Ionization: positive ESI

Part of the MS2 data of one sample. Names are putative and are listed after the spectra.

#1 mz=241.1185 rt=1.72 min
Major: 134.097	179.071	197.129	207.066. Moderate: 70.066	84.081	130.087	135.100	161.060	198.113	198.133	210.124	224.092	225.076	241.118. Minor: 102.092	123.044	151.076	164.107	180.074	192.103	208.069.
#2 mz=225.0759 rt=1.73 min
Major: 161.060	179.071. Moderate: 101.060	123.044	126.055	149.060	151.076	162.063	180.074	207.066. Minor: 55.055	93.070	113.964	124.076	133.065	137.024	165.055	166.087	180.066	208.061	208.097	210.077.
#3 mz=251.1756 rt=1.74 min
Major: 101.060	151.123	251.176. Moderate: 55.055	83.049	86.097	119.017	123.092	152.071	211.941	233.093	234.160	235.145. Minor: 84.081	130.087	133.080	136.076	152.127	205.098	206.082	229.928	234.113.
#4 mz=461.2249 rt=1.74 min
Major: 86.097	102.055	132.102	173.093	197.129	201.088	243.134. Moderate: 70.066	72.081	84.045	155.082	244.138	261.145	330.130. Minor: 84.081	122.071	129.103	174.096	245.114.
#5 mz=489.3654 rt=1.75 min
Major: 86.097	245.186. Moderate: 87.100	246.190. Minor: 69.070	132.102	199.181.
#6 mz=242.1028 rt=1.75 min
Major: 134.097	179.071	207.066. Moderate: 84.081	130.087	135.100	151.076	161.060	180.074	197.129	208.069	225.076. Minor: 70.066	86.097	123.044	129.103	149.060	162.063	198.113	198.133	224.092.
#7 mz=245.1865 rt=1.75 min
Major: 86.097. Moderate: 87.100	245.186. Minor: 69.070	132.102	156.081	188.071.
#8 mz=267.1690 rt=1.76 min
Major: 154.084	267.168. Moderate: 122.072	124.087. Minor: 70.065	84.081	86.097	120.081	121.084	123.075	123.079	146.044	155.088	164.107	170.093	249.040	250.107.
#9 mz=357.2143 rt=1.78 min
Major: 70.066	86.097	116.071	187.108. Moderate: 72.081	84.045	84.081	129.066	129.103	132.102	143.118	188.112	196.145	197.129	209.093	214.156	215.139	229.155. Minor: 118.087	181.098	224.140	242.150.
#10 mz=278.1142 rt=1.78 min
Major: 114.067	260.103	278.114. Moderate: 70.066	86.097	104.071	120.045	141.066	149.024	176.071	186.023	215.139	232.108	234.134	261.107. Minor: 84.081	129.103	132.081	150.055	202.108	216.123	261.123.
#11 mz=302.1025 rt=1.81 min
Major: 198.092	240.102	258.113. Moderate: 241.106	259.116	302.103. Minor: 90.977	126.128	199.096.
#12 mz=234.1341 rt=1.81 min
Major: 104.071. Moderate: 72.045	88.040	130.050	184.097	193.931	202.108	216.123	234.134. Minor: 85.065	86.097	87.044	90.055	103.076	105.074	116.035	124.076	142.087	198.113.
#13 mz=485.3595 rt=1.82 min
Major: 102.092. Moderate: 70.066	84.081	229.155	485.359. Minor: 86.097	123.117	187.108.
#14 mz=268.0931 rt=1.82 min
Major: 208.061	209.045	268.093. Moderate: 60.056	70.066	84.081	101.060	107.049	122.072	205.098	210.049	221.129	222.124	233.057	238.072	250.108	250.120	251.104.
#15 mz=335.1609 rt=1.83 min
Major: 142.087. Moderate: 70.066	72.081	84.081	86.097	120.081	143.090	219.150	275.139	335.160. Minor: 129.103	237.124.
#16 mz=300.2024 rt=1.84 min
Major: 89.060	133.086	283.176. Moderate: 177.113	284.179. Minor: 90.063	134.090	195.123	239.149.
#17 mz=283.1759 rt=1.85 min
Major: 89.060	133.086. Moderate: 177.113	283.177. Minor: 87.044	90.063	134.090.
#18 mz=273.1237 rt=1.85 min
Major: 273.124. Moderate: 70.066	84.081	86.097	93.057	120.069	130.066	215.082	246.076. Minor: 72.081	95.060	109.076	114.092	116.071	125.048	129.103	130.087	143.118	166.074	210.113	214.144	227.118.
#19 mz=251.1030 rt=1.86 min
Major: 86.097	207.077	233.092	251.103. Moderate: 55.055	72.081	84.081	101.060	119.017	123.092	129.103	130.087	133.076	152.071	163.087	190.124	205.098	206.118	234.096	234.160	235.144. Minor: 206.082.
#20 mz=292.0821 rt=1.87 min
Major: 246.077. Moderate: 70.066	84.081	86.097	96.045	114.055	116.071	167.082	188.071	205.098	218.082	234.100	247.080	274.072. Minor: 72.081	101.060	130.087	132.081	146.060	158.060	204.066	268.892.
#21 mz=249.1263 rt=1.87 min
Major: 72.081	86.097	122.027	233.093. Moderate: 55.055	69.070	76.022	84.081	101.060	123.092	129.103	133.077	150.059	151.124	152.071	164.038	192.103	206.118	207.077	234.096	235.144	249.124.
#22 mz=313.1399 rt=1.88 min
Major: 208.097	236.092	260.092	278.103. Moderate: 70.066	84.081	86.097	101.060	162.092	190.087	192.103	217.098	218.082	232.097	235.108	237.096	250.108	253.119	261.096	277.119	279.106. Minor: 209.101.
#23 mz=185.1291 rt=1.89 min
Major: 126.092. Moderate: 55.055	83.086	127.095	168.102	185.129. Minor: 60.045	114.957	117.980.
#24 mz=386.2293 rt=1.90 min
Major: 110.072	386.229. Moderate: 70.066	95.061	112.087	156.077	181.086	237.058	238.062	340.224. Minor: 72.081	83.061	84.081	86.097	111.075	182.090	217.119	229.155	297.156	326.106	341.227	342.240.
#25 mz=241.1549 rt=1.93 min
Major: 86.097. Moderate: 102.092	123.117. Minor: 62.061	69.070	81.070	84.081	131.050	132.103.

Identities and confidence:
1 (241.1185): Fragment formulas: 197.129 C10H17N2O2+, 179.071 C10H11O3+, 161.060 C10H9O2+, 134.097 C9H12N+, 130.087 C6H12NO2+, 84.081 C5H10N+. Tentative composition C11H17N2O4+. (p = 0.89)
2 (225.0759): Ion C11H13O5+, likely [M+H]+ of C11H12O5; structure open.
3 (251.1756): Ion formula C14H23N2O2+; adduct and structure open.
4 (461.2249): Ion C19H33N4O9+, likely [M+H]+ of C19H32N4O9; structure open. Class: Polypeptides.
5 (489.3654): Ion formula C24H49N4O6+; adduct and structure open. Class: Carboxylic acids and derivatives.
Structure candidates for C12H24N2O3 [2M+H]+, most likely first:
  H-Leu-Ile-OH, CCC(C)C(NC(=O)C(N)CC(C)C)C(=O)O: 0.27
  Leucylleucine, CC(C)CC(N)C(=O)NC(CC(C)C)C(=O)O: 0.13
  Isoleucylisoleucine, CCC(C)C(N)C(=O)NC(C(=O)O)C(C)CC: 0.11
  H-Ile-Leu-OH, CCC(C)C(N)C(=O)NC(CC(C)C)C(=O)O: 0.09
  not listed: 0.40
6 (242.1028): Peaks explained: 225.076 C11H13O5+, 207.066 C11H11O4+, 179.071 C10H11O3+, 161.060 C10H9O2+. Ion formula C11H16NO5+; adduct and structure open. (p = 1.00)
7 (245.1865): Assigned ions: 86.097 C5H12N+, 69.070 C5H9+. Ion formula C12H25N2O3+; adduct and structure open. Class: Carboxylic acids and derivatives. (p = 1.00)
8 (267.1690): Ion C12H24N2NaO3+, likely [M+Na]+ of C12H24N2O3; structure open. Class: Carboxylic acids and derivatives.
Structure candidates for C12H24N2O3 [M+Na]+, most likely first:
  Leucylleucine, CC(C)CC(N)C(=O)NC(CC(C)C)C(=O)O: 0.23
  H-Ile-Leu-OH, CCC(C)C(N)C(=O)NC(CC(C)C)C(=O)O: 0.10
  Isoleucylisoleucine, CCC(C)C(N)C(=O)NC(C(=O)O)C(C)CC: 0.08
  H-Leu-Ile-OH, CCC(C)C(NC(=O)C(N)CC(C)C)C(=O)O: 0.04
  not listed: 0.55
9 (357.2143): Fragments: 187.108 C8H15N2O3+, 116.071 C5H10NO2+, 86.097 C5H12N+, 70.066 C4H8N+. Ion C16H29N4O5+, likely [M+H]+ of C16H28N4O5; structure open. Class: Carboxylic acids and derivatives. (p = 0.95).
Structure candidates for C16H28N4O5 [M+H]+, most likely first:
  Gln-Ile-Pro, CCC(C)C(NC(=O)C(N)CCC(N)=O)C(=O)N1CCCC1C(=O)O: 0.14
  Gln-Leu-Pro, CC(C)CC(NC(=O)C(N)CCC(N)=O)C(=O)N1CCCC1C(=O)O: 0.08
  not listed: 0.78
10 (278.1142): Fragment formulas: 260.103 C13H14N3O3+, 114.067 C4H8N3O+, 104.071 C4H10NO2+. Ion formula C13H16N3O4+; adduct and structure open. (p = 0.92)
11 (302.1025): Peaks explained: 258.113 C15H16NO3+, 240.102 C15H14NO2+, 198.092 C13H12NO+. Ion C16H16NO5+; neutral C16H15NO5, RDBE 10; structure open.
12 (234.1341): Assigned ions: 216.123 C10H18NO4+, 104.071 C4H10NO2+. Ion formula C10H20NO5+; adduct and structure open. Class: Carboxylic acids and derivatives. (p = 1.00)
13 (485.3595): Ion formula C26H49N2O6+; adduct and structure open.
14 (268.0931): Assigned ions: 209.045 C10H9O5+, 208.061 C10H10NO4+, 122.072 C6H8N3+, 107.049 C7H7O+, 84.081 C5H10N+, 70.066 C4H8N+. C11H14N3O5+ fits the precursor and fragments; [M+H]+ of C11H13N3O5. Structure not assigned.
15 (335.1609): Ion C17H23N2O5+, likely [M+H]+ of C17H22N2O5; structure open. Class: Carboxylic acids and derivatives.
16 (300.2024): Main product ions: 133.086 C6H13O3+, 89.060 C4H9O2+. [M+NH4]+ of C12H26O7: Hexaethylene glycol, OCCOCCOCCOCCOCCOCCO. Class: Organooxygen compounds. (p = 0.94).
Structure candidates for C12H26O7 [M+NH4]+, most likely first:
  Hexaethylene glycol, OCCOCCOCCOCCOCCOCCO: 0.94
  not listed: 0.06
17 (283.1759): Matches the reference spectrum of Hexaethylene glycol. Formula C12H26O7, ion [M+H]+, structure OCCOCCOCCOCCOCCOCCO. Class: Organic oxygen compounds > Organooxygen compounds. Possibly an in-source product of 16.
18 (273.1237): Fragment formulas: 215.082 C12H11N2O2+, 86.097 C5H12N+, 70.066 C4H8N+. Ion formula C15H17N2O3+; adduct and structure open. (p = 0.92)
19 (251.1030): Assigned ions: 233.092 C12H13N2O3+, 207.077 C10H11N2O3+, 123.092 C7H11N2+. Ion formula C12H15N2O4+; adduct and structure open. (p = 0.99)
20 (292.0821): Ion C14H14NO6+, likely [M+H]+ of C14H13NO6; structure open.
21 (249.1263): Ion C10H21N2O3S+, likely [M+H]+ of C10H20N2O3S; structure open. Class: Carboxylic acids and derivatives.
Structure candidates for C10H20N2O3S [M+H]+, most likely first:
  CSCCC(NC(=O)C(N)C(C)C)C(=O)O: 0.28
  not listed: 0.72
22 (313.1399): Ion C14H21N2O6+, likely [M+H]+ of C14H20N2O6; structure open. (p = 0.85)
23 (185.1291): Assigned ions: 168.102 C9H14NO2+, 126.092 C7H12NO+, 83.086 C6H11+, 55.055 C4H7+. Ion formula C9H17N2O2+; adduct and structure open. (p = 0.94)
24 (386.2293): Fragment formulas: 340.224 C17H30N3O4+, 181.086 C10H13O3+, 156.077 C6H10N3O2+, 110.072 C5H8N3+, 95.061 C5H7N2+, 70.066 C4H8N+. C18H32N3O6+ fits the precursor and fragments; [M+H]+ of C18H31N3O6. Structure not assigned.
25 (241.1549): Fragments: 102.092 C5H12NO+, 86.097 C5H12N+. Ion C12H21N2O3+, likely [M+H]+ of C12H20N2O3; structure open. Class: Carboxylic acids and derivatives. (p = 0.88)
